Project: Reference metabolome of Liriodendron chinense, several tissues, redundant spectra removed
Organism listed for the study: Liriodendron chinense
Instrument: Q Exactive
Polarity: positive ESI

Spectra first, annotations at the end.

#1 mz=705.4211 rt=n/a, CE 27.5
55.055  140 C4H7+
61.029  116 C2H5O2+
67.055  241 C5H7+
79.055  186 C6H7+
81.034  171 C5H5O+
81.071  189 C6H9+
85.029  120 C4H5O2+
91.055  162 C7H7+
93.070  152 C7H9+
95.086  113 C7H11+
97.029  123 C5H5O2+
105.070  166 C8H9+
119.086  131 C9H11+
131.086  150 C10H11+
145.101  116 C11H13+
525.357  163 C33H49O5+ loss of C6H12O6
543.368  1000 C33H51O6+ loss of C6H10O5
705.422  143 precursor
#2 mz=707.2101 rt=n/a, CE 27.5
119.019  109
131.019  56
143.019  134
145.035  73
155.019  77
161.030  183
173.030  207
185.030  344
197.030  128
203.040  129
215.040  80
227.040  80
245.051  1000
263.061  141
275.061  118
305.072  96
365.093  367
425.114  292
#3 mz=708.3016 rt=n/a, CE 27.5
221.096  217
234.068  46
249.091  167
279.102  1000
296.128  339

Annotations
1 (705.4211): Ion formula C39H61O11+; adduct and structure open.
2 (707.2101): Unknown.
3 (708.3016): No annotation.
